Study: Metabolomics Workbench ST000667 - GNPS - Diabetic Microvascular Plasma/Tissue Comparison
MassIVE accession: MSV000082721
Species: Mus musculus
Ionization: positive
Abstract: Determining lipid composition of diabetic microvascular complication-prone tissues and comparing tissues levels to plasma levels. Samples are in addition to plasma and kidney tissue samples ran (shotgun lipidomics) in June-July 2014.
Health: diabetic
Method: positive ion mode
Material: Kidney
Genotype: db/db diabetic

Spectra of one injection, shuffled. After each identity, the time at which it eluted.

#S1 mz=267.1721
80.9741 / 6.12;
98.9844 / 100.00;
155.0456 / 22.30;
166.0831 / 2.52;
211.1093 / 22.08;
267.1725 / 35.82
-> C12H27O4P, seen as [M+H]+; assigned to Tributyl phosphate, CCCCOP(=O)(OCCCC)OCCCC. Class: Organic phosphoric acids and derivatives. Estimated probability 0.92. Observed at 1.17 min.
Possible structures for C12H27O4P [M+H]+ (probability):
  Tributyl phosphate, CCCCOP(=O)(OCCCC)OCCCC, p=92%
  none of these, p=8%
Annotated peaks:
  80.9741 H2O3P+
  98.9844 H4O4P+
  211.1093 C8H20O4P+ (*OP(=O)(OCCCC)OCCCC)
  267.1725 precursor

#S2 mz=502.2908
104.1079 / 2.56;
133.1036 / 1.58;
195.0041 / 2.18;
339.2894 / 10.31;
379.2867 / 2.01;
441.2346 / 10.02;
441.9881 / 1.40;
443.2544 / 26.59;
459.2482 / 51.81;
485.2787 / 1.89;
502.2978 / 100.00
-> Level 3: C23H46NO7P | [M+Na]+ | LPE 18:1 or isomer. Observed at 1.94 min.
Annotated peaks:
  459.2482 C21H41NaO7P+ (loss of C2H5N)

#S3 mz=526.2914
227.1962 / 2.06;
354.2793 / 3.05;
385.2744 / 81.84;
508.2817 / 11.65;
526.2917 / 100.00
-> LPE 22:6, C27H44NO7P, [M+H]+; lysophosphatidylethanolamine by its class-specific fragments. Observed at 1.35 min.
Annotated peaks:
  385.2744 C25H37O3+
  508.2817 C27H43NO6P+ (loss of H2O)
  526.2917 precursor

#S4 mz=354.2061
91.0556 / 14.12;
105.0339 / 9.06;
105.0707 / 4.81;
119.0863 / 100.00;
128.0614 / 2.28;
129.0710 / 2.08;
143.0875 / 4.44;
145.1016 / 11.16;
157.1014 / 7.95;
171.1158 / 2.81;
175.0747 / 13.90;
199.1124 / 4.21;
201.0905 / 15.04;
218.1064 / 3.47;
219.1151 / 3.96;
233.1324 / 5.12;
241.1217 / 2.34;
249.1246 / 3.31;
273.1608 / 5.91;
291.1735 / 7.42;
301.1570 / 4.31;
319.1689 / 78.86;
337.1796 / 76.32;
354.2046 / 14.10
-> Ion formula C22H28NO3+; adduct and structure open. Estimated probability 0.99. Observed at 0.87 min.
Annotated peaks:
  91.0556 C7H7+
  105.0339 C7H5O+
  105.0707 C8H9+
  119.0863 C9H11+
  145.1016 C11H13+
  157.1014 C12H13+
  175.0747 C11H11O2+
  199.1124 C14H15O+
  201.0905 C13H13O2+
  233.1324 C18H17+
  291.1735 C21H23O+ (loss of CH5NO2)
  301.1570 C22H21O+ (loss of 2 H2O + NH3)
  319.1689 C22H23O2+ (loss of H2O + NH3)
  337.1796 C22H25O3+ (loss of NH3)
  354.2046 precursor

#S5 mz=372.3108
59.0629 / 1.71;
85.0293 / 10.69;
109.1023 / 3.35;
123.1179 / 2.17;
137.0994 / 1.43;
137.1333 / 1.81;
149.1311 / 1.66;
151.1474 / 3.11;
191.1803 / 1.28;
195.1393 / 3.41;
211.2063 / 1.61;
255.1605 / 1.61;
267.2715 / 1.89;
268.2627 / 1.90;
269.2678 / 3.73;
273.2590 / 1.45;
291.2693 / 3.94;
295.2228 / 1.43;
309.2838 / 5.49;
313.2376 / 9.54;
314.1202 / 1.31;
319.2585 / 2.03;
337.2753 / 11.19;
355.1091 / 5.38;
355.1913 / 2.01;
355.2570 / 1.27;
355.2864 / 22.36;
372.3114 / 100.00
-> Ion formula C21H42NO4+; adduct and structure open. Estimated probability 0.93. Observed at 0.95 min.
Annotated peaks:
  85.0293 C4H5O2+
  109.1023 C8H13+
  123.1179 C9H15+
  137.1333 C10H17+
  151.1474 C11H19+
  191.1803 C14H23+
  195.1393 C12H19O2+
  211.2063 C14H27O+
  268.2627 C17H34NO+
  273.2590 C20H33+ (loss of CH9NO4)
  291.2693 C20H35O+ (loss of CH7NO3)
  313.2376 C18H33O4+ (loss of C3H9N)
  337.2753 C21H37O3+ (loss of H2O + NH3)
  355.2864 C21H39O4+ (loss of NH3)
  372.3114 precursor

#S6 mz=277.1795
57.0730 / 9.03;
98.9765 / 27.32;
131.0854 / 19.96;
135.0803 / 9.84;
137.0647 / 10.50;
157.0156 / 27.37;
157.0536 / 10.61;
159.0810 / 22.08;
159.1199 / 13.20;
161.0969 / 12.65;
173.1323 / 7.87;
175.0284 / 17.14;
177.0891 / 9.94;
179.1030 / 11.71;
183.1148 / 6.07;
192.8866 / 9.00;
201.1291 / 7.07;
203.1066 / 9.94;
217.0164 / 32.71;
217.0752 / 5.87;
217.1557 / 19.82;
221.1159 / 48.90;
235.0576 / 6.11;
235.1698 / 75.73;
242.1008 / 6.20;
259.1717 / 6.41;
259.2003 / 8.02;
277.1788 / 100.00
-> Likely formula C17H24O3 ([M+H]+, ion C17H25O3+). Estimated probability 0.91. Observed at 1.07 min.
Annotated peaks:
  131.0854 C10H11+
  135.0803 C9H11O+
  159.0810 C11H11O+
  161.0969 C11H13O+
  173.1323 C13H17+
  201.1291 C14H17O+ (loss of C3H8O2)
  203.1066 C13H15O2+ (loss of C4H10O)
  221.1159 C13H17O3+ (loss of C4H8)
  235.1698 C15H23O2+ (loss of C2H2O)
  259.1717 C17H23O2+ (loss of H2O)
  277.1788 precursor

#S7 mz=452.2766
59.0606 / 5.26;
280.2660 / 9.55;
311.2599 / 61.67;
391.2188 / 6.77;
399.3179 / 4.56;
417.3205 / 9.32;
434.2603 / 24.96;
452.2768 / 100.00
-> [M+H]+ of LPE 16:1, C21H42NO7P (rule-based lipid annotation). Observed at 1.29 min.
Annotated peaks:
  280.2660 C18H34NO+
  311.2599 C19H35O3+
  452.2768 precursor

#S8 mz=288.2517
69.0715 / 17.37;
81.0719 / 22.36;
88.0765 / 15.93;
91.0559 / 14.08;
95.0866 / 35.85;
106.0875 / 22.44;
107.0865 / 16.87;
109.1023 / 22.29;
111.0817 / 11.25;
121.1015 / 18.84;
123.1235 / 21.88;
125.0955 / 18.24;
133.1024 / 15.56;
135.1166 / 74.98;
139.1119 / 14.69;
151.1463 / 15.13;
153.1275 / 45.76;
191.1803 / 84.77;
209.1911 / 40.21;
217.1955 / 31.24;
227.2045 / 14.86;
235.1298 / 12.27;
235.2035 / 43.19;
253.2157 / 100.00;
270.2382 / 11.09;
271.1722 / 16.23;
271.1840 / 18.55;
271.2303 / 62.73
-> Ion formula C16H34NO3+; adduct and structure open. Estimated probability 0.95. Observed at 0.94 min.
Annotated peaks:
  95.0866 C7H11+
  107.0865 C8H11+
  109.1023 C8H13+
  111.0817 C7H11O+
  121.1015 C9H13+
  125.0955 C8H13O+
  133.1024 C10H13+
  135.1166 C10H15+
  139.1119 C9H15O+
  153.1275 C10H17O+
  191.1803 C14H23+ (loss of C2H11NO3)
  209.1911 C14H25O+ (loss of C2H9NO2)
  217.1955 C16H25+ (loss of H9NO3)
  253.2157 C16H29O2+ (loss of H2O + NH3)

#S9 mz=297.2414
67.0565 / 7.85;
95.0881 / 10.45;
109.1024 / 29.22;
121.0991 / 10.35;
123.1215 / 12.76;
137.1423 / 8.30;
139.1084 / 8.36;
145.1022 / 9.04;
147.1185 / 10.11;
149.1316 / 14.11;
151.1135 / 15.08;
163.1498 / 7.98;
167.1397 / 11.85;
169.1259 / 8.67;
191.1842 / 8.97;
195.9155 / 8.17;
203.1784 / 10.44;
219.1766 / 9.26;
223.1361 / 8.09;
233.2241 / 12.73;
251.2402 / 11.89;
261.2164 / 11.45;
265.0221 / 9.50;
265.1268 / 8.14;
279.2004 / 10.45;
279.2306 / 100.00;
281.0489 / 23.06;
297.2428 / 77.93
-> Ion formula C18H33O3+; adduct and structure open. Estimated probability 1.00. Observed at 0.86 min.
Annotated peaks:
  109.1024 C8H13+
  145.1022 C11H13+
  149.1316 C11H17+
  203.1784 C15H23+ (loss of C3H10O3)
  279.2306 C18H31O2+ (loss of H2O)
  297.2428 precursor

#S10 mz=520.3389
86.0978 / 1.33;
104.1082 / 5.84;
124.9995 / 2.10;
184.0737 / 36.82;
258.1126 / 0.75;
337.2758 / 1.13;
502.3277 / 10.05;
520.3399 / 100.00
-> LPC 18:2, C26H50NO7P, [M+H]+; lysophosphatidylcholine by its class-specific fragments. Observed at 1.35 min.
Annotated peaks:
  104.1082 C5H14NO+
  124.9995 C2H6O4P+
  184.0737 C5H15NO4P+
  502.3277 C26H49NO6P+ (loss of H2O)
  520.3399 precursor

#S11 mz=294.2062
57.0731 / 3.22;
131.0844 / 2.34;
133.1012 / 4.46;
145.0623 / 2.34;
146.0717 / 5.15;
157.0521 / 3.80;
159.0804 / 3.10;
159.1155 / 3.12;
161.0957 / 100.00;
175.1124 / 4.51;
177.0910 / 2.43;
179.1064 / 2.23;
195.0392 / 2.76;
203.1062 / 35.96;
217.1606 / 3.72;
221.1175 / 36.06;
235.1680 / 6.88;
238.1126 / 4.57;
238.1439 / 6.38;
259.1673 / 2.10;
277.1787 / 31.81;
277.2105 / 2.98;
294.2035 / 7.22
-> Ion formula C17H28NO3+; adduct and structure open. Estimated probability 1.00. Observed at 1.04 min.
Annotated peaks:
  133.1012 C10H13+
  161.0957 C11H13O+
  175.1124 C12H15O+
  221.1175 C13H17O3+ (loss of C4H11N)
  235.1680 C15H23O2+ (loss of C2H5NO)
  238.1439 C13H20NO3+ (loss of C4H8)
  277.1787 C17H25O3+ (loss of NH3)
  294.2035 precursor

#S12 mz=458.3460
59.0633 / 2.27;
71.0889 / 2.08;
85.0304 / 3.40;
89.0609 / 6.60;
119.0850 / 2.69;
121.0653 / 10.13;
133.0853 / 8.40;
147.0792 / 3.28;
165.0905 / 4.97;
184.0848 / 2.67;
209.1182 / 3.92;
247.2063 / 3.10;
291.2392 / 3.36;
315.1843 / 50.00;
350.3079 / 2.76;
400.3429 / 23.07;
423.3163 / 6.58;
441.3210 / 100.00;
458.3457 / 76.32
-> Ion formula C25H48NO6+; adduct and structure open. Estimated probability 0.99. Observed at 1.47 min.
Annotated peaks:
  121.0653 C8H9O+
  165.0905 C10H13O2+
  400.3429 C23H46NO4+ (loss of C2H2O2)
  441.3210 C25H45O6+ (loss of NH3)
  458.3457 precursor

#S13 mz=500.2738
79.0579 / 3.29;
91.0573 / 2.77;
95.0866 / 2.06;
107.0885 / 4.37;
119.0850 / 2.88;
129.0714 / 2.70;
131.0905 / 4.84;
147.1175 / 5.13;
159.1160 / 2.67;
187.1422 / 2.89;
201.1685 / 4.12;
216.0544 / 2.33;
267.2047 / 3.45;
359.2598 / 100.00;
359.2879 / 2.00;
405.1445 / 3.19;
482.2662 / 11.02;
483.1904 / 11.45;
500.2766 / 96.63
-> LPE 20:5, C25H42NO7P, [M+H]+; lysophosphatidylethanolamine by its class-specific fragments. Double-bond position and branching are not determined. Observed at 1.09 min.
Annotated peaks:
  147.1175 C11H15+
  359.2598 C23H35O3+
  482.2662 C25H41NO6P+ (loss of H2O)
  500.2766 precursor

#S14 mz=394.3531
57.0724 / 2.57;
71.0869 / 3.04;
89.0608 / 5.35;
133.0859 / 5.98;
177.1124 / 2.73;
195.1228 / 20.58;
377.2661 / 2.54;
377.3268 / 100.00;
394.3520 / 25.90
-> Likely formula C21H44O5 ([M+NH4]+, ion C21H48NO5+). Class: Organooxygen compounds. Estimated probability 0.92. Observed at 1.86 min.
Possible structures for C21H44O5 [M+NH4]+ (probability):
  2-[2-[2-(2-tridecoxyethoxy)ethoxy]ethoxy]ethanol, CCCCCCCCCCCCCOCCOCCOCCOCCO, p=26%
  2-[2-[2-[2-(11-methyldodecoxy)ethoxy]ethoxy]ethoxy]ethanol, CC(C)CCCCCCCCCCOCCOCCOCCOCCO, p=3%
  none of these, p=71%
Annotated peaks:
  195.1228 C8H19O5+
  377.3268 C21H45O5+ (loss of NH3)
  394.3520 precursor

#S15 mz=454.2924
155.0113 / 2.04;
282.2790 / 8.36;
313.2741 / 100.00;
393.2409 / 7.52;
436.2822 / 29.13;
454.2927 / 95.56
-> LPE 16:0, C21H44NO7P, [M+H]+; lysophosphatidylethanolamine by its class-specific fragments. Branching and the place of the chain on the backbone are not determined. Observed at 1.74 min.
Annotated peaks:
  282.2790 C18H36NO+
  313.2741 C19H37O3+
  393.2409 C19H38O6P+ (loss of C2H7NO)
  436.2822 C21H43NO6P+ (loss of H2O)
  454.2927 precursor

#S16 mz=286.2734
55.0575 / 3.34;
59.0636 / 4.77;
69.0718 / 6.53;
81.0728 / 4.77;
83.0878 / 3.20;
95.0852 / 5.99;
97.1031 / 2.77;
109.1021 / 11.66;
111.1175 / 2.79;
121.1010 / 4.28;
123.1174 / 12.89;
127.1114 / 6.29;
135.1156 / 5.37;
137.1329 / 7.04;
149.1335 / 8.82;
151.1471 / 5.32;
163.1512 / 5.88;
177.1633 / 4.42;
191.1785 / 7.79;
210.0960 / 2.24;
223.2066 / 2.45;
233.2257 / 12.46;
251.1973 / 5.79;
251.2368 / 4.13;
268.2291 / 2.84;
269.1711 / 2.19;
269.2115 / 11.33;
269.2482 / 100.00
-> Ion formula C17H36NO2+; adduct and structure open. Estimated probability 1.00. Observed at 1.12 min.
Annotated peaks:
  95.0852 C7H11+
  109.1021 C8H13+
  121.1010 C9H13+
  123.1174 C9H15+
  127.1114 C8H15O+
  137.1329 C10H17+
  149.1335 C11H17+
  191.1785 C14H23+ (loss of C3H13NO2)
  233.2257 C17H29+ (loss of 2 H2O + NH3)
  251.2368 C17H31O+ (loss of H2O + NH3)
  269.2482 C17H33O2+ (loss of NH3)

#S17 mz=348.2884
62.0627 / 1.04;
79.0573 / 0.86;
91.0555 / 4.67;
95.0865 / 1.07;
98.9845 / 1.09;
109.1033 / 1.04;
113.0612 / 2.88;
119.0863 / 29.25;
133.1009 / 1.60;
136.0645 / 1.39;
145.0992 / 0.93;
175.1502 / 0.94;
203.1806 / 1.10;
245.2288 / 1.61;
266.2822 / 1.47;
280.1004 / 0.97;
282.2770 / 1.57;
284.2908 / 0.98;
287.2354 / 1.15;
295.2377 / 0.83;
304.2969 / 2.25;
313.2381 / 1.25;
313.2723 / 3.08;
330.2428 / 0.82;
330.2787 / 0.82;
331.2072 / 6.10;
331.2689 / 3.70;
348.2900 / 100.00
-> Ion formula C22H38NO2+; adduct and structure open. Estimated probability 0.99. Observed at 2.06 min.
Annotated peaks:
  91.0555 C7H7+
  119.0863 C9H11+
  133.1009 C10H13+
  348.2900 precursor

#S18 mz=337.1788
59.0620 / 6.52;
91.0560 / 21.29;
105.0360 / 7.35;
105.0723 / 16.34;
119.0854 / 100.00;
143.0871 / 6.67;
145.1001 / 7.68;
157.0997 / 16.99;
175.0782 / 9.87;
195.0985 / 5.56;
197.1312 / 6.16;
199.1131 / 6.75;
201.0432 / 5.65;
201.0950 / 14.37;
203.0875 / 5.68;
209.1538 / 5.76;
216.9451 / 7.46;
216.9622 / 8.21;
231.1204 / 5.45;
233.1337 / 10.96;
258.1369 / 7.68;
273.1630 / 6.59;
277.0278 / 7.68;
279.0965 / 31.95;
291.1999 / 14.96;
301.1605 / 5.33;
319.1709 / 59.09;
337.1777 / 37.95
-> Ion formula C22H25O3+; adduct and structure open. Another ion of the same compound would help confirm this. Estimated probability 0.95. Observed at 0.87 min.
Annotated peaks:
  119.0854 C9H11+
  199.1131 C14H15O+
  233.1337 C18H17+
  273.1630 C21H21+ (loss of CH2O2 + H2O)
  301.1605 C22H21O+ (loss of 2 H2O)
  319.1709 C22H23O2+ (loss of H2O)
  337.1777 precursor

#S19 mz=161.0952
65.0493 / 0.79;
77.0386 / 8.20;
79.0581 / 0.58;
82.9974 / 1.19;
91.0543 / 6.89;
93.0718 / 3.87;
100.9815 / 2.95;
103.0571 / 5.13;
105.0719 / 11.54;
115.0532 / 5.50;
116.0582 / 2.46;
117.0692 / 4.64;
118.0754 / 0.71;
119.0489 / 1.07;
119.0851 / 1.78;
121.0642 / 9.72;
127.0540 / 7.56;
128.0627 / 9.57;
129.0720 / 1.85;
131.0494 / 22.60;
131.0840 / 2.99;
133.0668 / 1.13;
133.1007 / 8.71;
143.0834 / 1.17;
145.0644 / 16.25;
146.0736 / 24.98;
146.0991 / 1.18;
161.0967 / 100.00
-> Ion formula C11H13O+; adduct and structure open. Estimated probability 1.00. Observed at 1.03 min.
Annotated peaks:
  77.0386 C6H5+ (loss of C5H8O)
  91.0543 C7H7+ (loss of C4H6O)
  115.0532 C9H7+ (loss of C2H6O)
  117.0692 C9H9+ (loss of C2H4O)
  119.0489 C8H7O+ (loss of C3H6)
  119.0851 C9H11+ (loss of C2H2O)
  121.0642 C8H9O+ (loss of C3H4)
  127.0540 C10H7+ (loss of CH6O)
  128.0627 C10H8+•
  131.0494 C9H7O+ (loss of C2H6)
  133.1007 C10H13+ (loss of CO)
  145.0644 C10H9O+ (loss of CH4)
  146.0736 C10H10O+•
  161.0967 precursor
